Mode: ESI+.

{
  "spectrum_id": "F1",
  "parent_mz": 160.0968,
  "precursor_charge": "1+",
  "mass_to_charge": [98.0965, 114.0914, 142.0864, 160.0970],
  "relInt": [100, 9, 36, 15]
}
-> Peaks explained: 142.0864 C7H12NO2+, 114.0914 C6H12NO+, 98.0965 C6H12N+. C7H14NO3+; most likely C7H13NO3 as [M+H]+. No structure assigned. Elutes at 1.4 min.
Chance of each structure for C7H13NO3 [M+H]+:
  7-amino-3-oxoheptanoic acid, NCCCCC(=O)CC(=O)O (10%)
  not listed (90%)

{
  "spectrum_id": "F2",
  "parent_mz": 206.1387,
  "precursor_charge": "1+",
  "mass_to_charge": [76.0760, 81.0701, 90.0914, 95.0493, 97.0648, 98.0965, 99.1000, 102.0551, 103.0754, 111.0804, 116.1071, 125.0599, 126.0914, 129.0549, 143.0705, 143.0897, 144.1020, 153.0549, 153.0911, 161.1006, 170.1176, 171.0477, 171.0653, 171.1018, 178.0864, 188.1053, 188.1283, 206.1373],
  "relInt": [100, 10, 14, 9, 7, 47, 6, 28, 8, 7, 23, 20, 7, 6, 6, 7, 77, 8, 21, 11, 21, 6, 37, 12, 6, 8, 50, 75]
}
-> No confident match or formula. Elutes at 1.5 min.

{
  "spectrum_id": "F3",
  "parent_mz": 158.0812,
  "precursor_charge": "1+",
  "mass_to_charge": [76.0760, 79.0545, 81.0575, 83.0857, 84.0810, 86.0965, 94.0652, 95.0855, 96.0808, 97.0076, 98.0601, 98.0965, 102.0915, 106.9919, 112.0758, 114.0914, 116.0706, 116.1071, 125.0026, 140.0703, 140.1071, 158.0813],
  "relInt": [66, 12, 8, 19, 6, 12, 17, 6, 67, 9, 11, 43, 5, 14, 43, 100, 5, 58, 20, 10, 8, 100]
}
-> Composition C7H12NO3+; not identified further. Elutes at 1.5 min.

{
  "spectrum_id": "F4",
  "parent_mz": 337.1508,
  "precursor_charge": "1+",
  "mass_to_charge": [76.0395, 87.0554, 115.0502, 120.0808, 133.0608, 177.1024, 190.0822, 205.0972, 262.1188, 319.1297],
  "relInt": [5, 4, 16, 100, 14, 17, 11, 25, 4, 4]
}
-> Peaks explained: 205.0972 C11H13N2O2+, 177.1024 C10H13N2O+, 120.0808 C8H10N+, 115.0502 C4H7N2O2+. C15H21N4O5+; most likely C15H20N4O5 as [M+H]+. No structure assigned. Likely class: Polypeptides. Elutes at 1.6 min.
Chance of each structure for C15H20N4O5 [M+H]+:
  NC(Cc1ccccc1)C(=O)NCC(=O)NCC(=O)NCC(=O)O (in silico) (21%)
  not listed (79%)

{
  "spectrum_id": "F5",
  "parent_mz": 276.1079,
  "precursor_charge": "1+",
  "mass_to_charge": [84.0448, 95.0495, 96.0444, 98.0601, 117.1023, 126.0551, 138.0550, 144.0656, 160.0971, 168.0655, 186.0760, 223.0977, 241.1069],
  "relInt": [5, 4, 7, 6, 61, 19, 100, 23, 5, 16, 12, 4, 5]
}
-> Composition C11H18NO7+; not identified further. Elutes at 1.6 min.

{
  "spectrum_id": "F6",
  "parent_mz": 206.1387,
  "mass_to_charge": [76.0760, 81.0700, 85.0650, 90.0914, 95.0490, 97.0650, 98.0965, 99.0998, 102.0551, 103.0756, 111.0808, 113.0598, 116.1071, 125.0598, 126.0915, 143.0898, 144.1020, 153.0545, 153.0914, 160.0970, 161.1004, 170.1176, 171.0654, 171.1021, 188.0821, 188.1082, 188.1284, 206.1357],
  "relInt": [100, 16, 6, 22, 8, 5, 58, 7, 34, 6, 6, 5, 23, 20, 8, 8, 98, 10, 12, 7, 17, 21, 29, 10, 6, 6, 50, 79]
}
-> Not annotated. Elutes at 1.6 min.

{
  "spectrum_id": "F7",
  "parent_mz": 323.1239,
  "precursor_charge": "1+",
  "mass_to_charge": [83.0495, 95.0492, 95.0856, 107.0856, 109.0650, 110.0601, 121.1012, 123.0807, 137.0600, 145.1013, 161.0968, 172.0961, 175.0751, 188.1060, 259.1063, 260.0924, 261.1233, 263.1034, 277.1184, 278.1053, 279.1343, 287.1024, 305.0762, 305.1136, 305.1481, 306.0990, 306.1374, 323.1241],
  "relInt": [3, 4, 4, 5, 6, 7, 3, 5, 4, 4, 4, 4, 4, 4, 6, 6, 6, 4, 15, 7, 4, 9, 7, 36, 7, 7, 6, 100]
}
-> Fragments: 305.1136 C15H17N2O5+, 287.1024 C15H15N2O4+, 277.1184 C14H17N2O4+, 110.0601 C6H8NO+. Composition C15H19N2O6+; not identified further. Elutes at 1.6 min.

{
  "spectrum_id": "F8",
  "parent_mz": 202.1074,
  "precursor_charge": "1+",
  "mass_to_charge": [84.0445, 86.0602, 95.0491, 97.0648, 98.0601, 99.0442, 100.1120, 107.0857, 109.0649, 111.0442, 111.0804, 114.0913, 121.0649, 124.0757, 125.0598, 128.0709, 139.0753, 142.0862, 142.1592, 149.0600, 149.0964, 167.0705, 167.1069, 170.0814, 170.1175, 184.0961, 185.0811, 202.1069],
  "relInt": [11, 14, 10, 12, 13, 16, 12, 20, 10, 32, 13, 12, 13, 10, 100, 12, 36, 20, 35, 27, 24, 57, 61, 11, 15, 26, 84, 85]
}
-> Assigned ions: 185.0811 C9H13O4+, 167.0705 C9H11O3+, 125.0598 C7H9O2+. Composition C9H16NO4+; not identified further. Elutes at 1.7 min.

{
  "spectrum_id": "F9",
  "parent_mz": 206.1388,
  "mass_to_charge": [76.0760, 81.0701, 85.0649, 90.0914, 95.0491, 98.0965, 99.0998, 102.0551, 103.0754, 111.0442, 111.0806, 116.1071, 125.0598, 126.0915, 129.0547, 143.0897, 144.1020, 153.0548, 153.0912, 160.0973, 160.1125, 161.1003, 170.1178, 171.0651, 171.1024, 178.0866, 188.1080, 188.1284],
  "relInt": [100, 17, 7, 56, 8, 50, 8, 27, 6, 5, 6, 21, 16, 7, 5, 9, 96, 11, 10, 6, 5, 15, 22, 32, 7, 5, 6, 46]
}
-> Unknown. Elutes at 1.7 min.

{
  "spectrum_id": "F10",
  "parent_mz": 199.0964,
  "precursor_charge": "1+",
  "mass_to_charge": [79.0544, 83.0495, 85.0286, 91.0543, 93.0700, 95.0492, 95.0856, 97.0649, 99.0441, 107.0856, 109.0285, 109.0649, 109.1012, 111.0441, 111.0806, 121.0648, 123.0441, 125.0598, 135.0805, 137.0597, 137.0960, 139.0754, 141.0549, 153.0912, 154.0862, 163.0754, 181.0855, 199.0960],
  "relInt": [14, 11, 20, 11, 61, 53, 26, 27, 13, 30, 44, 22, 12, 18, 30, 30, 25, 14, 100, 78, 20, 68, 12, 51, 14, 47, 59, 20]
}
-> C10H15O4+; most likely C10H14O4 as [M+H]+. No structure assigned. Elutes at 1.8 min.

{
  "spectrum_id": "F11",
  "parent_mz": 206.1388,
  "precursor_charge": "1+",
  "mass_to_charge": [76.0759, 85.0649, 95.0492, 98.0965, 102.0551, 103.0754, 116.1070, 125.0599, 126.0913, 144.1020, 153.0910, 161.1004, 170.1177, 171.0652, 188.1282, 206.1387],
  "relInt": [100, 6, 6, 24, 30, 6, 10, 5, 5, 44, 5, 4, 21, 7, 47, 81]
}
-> Main product ions: 188.1282 C9H18NO3+, 170.1177 C9H16NO2+, 102.0551 C4H8NO2+, 76.0759 C3H10NO+. [M+H]+ of C9H19NO4. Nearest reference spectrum Dexpanthenol, CC(C)(CO)C(O)C(=O)NCCCO; the fit is partial, so an isomer is as likely. Class: Lipids and lipid-like molecules > Fatty Acyls. Elutes at 1.9 min.

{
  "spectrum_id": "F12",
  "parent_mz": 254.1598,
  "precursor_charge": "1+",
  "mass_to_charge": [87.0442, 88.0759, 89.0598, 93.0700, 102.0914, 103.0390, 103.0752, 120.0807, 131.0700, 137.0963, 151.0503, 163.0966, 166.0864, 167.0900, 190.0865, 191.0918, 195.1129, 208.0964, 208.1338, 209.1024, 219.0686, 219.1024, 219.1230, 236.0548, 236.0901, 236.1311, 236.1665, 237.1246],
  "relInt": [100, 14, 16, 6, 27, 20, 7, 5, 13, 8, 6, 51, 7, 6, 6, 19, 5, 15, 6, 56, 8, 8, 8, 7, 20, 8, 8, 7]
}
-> Composition C10H24NO6+; not identified further. Elutes at 1.9 min.

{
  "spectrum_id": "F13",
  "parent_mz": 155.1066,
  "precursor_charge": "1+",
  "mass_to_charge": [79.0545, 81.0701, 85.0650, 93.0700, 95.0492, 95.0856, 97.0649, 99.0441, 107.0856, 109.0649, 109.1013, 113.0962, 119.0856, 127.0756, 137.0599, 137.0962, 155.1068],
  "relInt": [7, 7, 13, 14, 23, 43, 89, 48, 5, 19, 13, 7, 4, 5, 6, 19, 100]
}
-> Fragments: 99.0441 C5H7O2+, 97.0649 C6H9O+, 95.0856 C7H11+. Composition C9H15O2+; not identified further. Elutes at 1.9 min.

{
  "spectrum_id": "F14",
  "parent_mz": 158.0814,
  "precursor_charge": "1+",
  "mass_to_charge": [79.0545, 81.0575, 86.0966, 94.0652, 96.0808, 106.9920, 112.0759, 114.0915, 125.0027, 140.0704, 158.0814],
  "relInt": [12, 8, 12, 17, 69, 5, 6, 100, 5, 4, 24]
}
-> Composition C7H12NO3+; not identified further. May be an in-source fragment. Elutes at 2.0 min.

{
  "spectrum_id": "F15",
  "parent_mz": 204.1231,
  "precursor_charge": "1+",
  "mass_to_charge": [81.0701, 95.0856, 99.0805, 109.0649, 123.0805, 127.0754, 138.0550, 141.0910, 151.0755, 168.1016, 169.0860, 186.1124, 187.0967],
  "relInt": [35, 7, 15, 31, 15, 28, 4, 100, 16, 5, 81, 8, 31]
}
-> Fragments: 169.0860 C9H13O3+, 141.0910 C8H13O2+. C9H18NO4+; most likely C9H14O4 as [M+NH4]+. No structure assigned. Elutes at 2.0 min.

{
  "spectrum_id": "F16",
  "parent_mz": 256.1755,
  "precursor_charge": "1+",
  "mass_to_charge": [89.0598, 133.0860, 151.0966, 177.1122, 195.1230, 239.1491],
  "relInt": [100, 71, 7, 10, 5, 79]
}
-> [M+NH4]+ of C10H22O6: pentaethylene glycol, OCCOCCOCCOCCOCCO. Likely class: Organooxygen compounds. Elutes at 2.0 min.
Chance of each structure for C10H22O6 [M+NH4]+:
  pentaethylene glycol, OCCOCCOCCOCCOCCO (91%)
  not listed (9%)

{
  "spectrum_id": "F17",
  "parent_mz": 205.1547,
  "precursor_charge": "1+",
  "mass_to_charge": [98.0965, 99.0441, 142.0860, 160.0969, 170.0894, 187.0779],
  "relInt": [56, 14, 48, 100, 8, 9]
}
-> Composition C9H21N2O3+; not identified further. Elutes at 2.0 min.

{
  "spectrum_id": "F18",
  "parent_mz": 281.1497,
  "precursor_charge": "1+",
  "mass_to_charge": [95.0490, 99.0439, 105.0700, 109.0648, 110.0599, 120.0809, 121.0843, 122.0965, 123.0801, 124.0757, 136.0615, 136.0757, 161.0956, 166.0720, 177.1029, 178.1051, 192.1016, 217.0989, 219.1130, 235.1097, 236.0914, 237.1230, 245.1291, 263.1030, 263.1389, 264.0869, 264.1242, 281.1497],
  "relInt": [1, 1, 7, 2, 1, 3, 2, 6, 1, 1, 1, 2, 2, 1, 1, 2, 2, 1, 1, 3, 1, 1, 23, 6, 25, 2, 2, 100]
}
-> Assigned ions: 263.1389 C14H19N2O3+, 245.1291 C14H17N2O2+. Composition C14H21N2O4+; not identified further. Elutes at 2.1 min.

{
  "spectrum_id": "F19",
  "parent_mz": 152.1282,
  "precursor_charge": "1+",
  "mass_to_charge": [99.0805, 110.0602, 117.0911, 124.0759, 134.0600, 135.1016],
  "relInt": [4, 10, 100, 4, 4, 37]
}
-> Fragment formulas: 135.1016 C6H15O3+, 117.0911 C6H13O2+. C6H18NO3+; most likely C6H14O3 as [M+NH4]+. No structure assigned. Elutes at 2.1 min.
Chance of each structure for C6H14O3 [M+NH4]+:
  Trimethylolpropane, CCC(CO)(CO)CO (25%)
  1,1'-oxydi-2-propanol, CC(O)COCC(C)O (13%)
  3-(3-hydroxypropoxy)propan-1-ol, OCCCOCCCO (3%)
  not listed (59%)

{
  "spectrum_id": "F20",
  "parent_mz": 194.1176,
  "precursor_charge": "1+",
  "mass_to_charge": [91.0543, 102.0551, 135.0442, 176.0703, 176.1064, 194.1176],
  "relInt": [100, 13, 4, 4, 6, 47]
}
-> Composition C11H16NO2+; not identified further. Elutes at 2.1 min.

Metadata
Source given for the study: environmental samples
Acquired on: Q Exactive
Study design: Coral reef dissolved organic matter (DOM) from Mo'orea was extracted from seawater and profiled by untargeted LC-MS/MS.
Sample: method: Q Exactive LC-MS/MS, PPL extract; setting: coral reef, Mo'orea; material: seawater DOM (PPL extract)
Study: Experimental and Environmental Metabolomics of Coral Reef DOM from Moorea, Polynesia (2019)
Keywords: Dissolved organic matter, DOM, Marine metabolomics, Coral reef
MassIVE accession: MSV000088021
